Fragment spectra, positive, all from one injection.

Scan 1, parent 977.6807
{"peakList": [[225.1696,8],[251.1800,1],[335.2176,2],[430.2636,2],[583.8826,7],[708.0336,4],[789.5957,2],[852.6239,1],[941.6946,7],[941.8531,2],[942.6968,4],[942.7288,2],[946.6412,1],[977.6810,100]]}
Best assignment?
Unassigned. It comes off at 769 s.

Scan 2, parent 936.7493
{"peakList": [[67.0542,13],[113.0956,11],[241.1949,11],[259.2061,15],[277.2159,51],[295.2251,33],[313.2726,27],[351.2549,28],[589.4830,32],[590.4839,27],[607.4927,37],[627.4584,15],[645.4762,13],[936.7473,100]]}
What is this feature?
The ion is C55H102NO10+. Confidence 0.96. It comes off at 804 s.
Assigned peaks: m/z 936.7473 C55H102NO10+ precursor; m/z 607.4927 C37H67O6+; m/z 589.4830 C37H65O5+; m/z 351.2549 C24H33NO+•; m/z 313.2726 C19H37O3+; m/z 295.2251 C18H31O3+; m/z 277.2159 C18H29O2+; m/z 259.2061 C18H27O+; m/z 241.1949 C18H25+; m/z 113.0956 C7H13O+; m/z 67.0542 C5H7+

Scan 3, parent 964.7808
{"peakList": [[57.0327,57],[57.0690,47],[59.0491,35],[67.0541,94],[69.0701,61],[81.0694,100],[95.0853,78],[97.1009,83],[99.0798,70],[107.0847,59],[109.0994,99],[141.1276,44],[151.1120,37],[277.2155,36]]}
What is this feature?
The ion is C57H106NO10+. Likely class: Glycerolipids. Another ion of the same compound would help confirm this. Confidence 0.93. It comes off at 814 s.
Assigned peaks: m/z 277.2155 C18H29O2+; m/z 151.1120 C10H15O+; m/z 141.1276 C9H17O+; m/z 107.0847 C8H11+; m/z 99.0798 C6H11O+; m/z 97.1009 C7H13+; m/z 95.0853 C7H11+; m/z 81.0694 C6H9+; m/z 69.0701 C5H9+; m/z 67.0541 C5H7+; m/z 59.0491 C3H7O+; m/z 57.0690 C4H9+; m/z 57.0327 C3H5O+

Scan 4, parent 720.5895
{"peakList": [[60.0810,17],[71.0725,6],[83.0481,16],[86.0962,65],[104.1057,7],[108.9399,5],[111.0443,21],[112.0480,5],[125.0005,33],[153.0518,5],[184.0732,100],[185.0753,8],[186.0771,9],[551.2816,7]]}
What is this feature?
ether phosphatidylcholine; PC O-32:0; C40H82NO7P; [M+H]+. Sum composition; the individual chains are not resolved. It comes off at 859 s.
Assigned peaks: m/z 125.0005 C2H6O4P+; m/z 111.0443 C6H7O2+; m/z 86.0962 C5H12N+; m/z 60.0810 C3H10N+

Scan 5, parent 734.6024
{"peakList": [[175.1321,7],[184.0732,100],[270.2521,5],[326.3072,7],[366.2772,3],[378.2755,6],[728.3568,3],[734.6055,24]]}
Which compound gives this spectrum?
[M+H]+ of PC O-33:0, C41H84NO7P (rule-based lipid annotation). It comes off at 860 s.
Assigned peaks: m/z 734.6055 C41H85NO7P+ precursor; m/z 378.2755 C19H41NO4P+; m/z 175.1321 C9H19O3+

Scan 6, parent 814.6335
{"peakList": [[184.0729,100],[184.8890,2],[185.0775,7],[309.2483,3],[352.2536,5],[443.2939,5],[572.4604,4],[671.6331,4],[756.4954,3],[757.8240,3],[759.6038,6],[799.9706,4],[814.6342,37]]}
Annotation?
Level 3: PC 38:2 | C46H88NO8P | [M+H]+. Sum composition; the individual chains are not resolved. It comes off at 861 s.
Assigned peaks: m/z 814.6342 C46H89NO8P+ precursor; m/z 671.6331 C45H83O3+ (loss of CH6NO5P)

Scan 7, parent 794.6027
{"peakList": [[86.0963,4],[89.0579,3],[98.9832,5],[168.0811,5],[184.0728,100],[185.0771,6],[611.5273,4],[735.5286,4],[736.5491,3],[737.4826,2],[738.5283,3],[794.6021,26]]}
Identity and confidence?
Ion C46H85NO7P+, likely [M+H]+ of C46H84NO7P; structure open. Likely class: Glycerophospholipids. Confidence 0.93. It comes off at 866 s.
Assigned peaks: m/z 794.6021 C46H85NO7P+ precursor; m/z 735.5286 C43H76O7P+ (loss of C3H9N); m/z 168.0811 C12H10N+; m/z 98.9832 H4O4P+; m/z 86.0963 C5H12N+

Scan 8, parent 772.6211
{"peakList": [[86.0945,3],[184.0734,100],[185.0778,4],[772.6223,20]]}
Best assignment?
ether phosphatidylcholine; PC O-36:2; C44H86NO7P; [M+H]+. Sum composition; the individual chains are not resolved. It comes off at 868 s.

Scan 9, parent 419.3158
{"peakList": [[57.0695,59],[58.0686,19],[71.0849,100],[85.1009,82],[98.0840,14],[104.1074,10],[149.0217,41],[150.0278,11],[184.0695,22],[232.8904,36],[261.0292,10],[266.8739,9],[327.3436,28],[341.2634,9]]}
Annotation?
Ion C26H43O4+, likely [M+H]+ of C26H42O4; structure open. Confidence 0.94. It comes off at 890 s.
Candidates for C26H42O4 [M+H]+, with the chance of each: Maxacalcitol, C=C1C(=CC=C2CCCC3(C)C2CCC3C(C)OCCC(C)(C)O)CC(O)CC1O 0.43; Diisononyl phthalate, CC(C)CCCCCCOC(=O)c1ccccc1C(=O)OCCCCCCC(C)C 0.17; Bis(3,5,5-trimethylhexyl) phthalate, CC(CCOC(=O)c1ccccc1C(=O)OCCC(C)CC(C)(C)C)CC(C)(C)C 0.08; none of these 0.32
Assigned peaks: m/z 85.1009 C6H13+; m/z 71.0849 C5H11+; m/z 57.0695 C4H9+

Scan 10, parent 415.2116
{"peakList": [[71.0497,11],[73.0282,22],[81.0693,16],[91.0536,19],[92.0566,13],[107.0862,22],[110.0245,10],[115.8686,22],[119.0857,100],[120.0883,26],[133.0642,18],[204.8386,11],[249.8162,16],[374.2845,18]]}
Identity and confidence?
The ion is C24H31O6+. Confidence 0.99. It comes off at 908 s.
Assigned peaks: m/z 133.0642 C9H9O+; m/z 119.0857 C9H11+; m/z 107.0862 C8H11+; m/z 91.0536 C7H7+; m/z 81.0693 C6H9+; m/z 73.0282 C3H5O2+; m/z 71.0497 C4H7O+

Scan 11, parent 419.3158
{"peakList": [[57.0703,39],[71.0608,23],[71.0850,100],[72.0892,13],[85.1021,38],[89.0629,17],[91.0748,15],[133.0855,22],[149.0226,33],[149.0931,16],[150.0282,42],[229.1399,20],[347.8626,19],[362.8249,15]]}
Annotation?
Ion C26H43O4+, likely [M+H]+ of C26H42O4; structure open. Confidence 0.98. It comes off at 913 s.
Candidates for C26H42O4 [M+H]+, with the chance of each: Maxacalcitol, C=C1C(=CC=C2CCCC3(C)C2CCC3C(C)OCCC(C)(C)O)CC(O)CC1O 0.34; Diisononyl phthalate, CC(C)CCCCCCOC(=O)c1ccccc1C(=O)OCCCCCCC(C)C 0.14; Bis(3,5,5-trimethylhexyl) phthalate, CC(CCOC(=O)c1ccccc1C(=O)OCCC(C)CC(C)(C)C)CC(C)(C)C 0.05; none of these 0.47
Assigned peaks: m/z 149.0226 C8H5O3+; m/z 91.0748 C4H11O2+; m/z 85.1021 C6H13+; m/z 71.0850 C5H11+; m/z 57.0703 C4H9+

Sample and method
Source: Tunicata
MS platform: 6545 Q-TOF LC/MS
Preparation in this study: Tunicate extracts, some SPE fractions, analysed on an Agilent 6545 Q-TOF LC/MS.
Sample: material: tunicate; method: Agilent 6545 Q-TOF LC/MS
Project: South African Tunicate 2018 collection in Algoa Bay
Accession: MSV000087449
